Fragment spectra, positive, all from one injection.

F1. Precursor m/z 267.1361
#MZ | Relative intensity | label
56.0502 | 13 | C3H6N+
58.0659 | 6 | C3H8N+
74.0606 | 100 | C3H8NO+
120.0818 | 46 | C8H10N+ phenylalanine immonium
166.0877 | 40 | 
221.1301 | 7 | C12H17N2O2+ loss of CH2O2
267.1358 | 21 | precursor
-> Putatively H-Thr-Phe-OH (C13H18N2O4, [M+H]+): CC(O)C(N)C(=O)NC(Cc1ccccc1)C(=O)O A positional isomer or stereoisomer could give the same spectrum. Class: Organic acids and derivatives > Carboxylic acids and derivatives. tR 193 s.

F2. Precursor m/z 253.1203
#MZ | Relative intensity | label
60.0450 | 64 | C2H6NO+
87.1223 | 5 | 
100.0600 | 5 | 
114.8482 | 5 | 
120.0817 | 100 | C8H10N+
125.1067 | 5 | C7H13N2+
131.0501 | 5 | C9H7O+
166.0877 | 61 | 
207.1156 | 9 | 
235.1103 | 7 | 
253.1195 | 22 | precursor
-> Ser-phe, NC(CO)C(=O)NC(Cc1ccccc1)C(=O)O or a close isomer (C12H16N2O4, [M+H]+). Class: Carboxylic acids and derivatives. Confidence 1.00. tR 187 s.
Structure candidates for C12H16N2O4 [M+H]+, most likely first: Ser-phe, NC(CO)C(=O)NC(Cc1ccccc1)C(=O)O (100%) | something else (0%)

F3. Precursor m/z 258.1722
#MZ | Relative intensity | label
58.0658 | 90 | C3H8N+
81.0705 | 11 | C6H9+
81.9629 | 5 | 
85.0655 | 5 | C5H9O+
100.8908 | 5 | 
123.1180 | 27 | C9H15+
258.1714 | 100 | precursor
-> Likely formula C13H23NO4 ([M+H]+, ion C13H24NO4+). Confidence 0.99. tR 191 s.
Structure candidates for C13H23NO4 [M+H]+, most likely first: 4-oxo-4-(2,2,6,6-tetramethylpiperidin-4-yl)oxybutanoic acid, CC1(C)CC(OC(=O)CCC(=O)O)CC(C)(C)N1 (39%) | COC(=O)CC(=O)OC1CC(C)(C)NC(C)(C)C1 (7%) | something else (54%)

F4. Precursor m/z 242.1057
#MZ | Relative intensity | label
107.0500 | 66 | C7H7O+
136.0628 | 100 | 
242.1051 | 17 | precursor
-> Likely formula C12H11N5O ([M+H]+, ion C12H12N5O+). Class: Imidazopyrimidines. Confidence 1.00. tR 189 s.

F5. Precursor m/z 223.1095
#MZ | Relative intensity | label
120.0817 | 100 | C8H10N+ phenylalanine immonium
166.0875 | 38 | C9H12NO2+ loss of C2H3NO
177.1035 | 13 | C10H13N2O+ loss of CH2O2
-> [M+H]+, C11H14N2O3, NCC(=O)NC(Cc1ccccc1)C(=O)O, Glycyl-L-phenylalanine [level 2]. Compound class: Carboxylic acids and derivatives. tR 187 s.

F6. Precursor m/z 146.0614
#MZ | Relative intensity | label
72.0813 | 13 | 
86.0970 | 12 | 
91.0549 | 26 | C7H7+ loss of C2HNO
100.1127 | 30 | 
118.0661 | 100 | C8H8N+ loss of CO
118.9683 | 11 | 
146.0613 | 57 | precursor
-> Ion formula C9H8NO+; adduct and structure open. Class: Indoles and derivatives. Confidence 1.00. tR 185 s.

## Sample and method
Organism: Mus musculus
Instrument: Q Exactive
Study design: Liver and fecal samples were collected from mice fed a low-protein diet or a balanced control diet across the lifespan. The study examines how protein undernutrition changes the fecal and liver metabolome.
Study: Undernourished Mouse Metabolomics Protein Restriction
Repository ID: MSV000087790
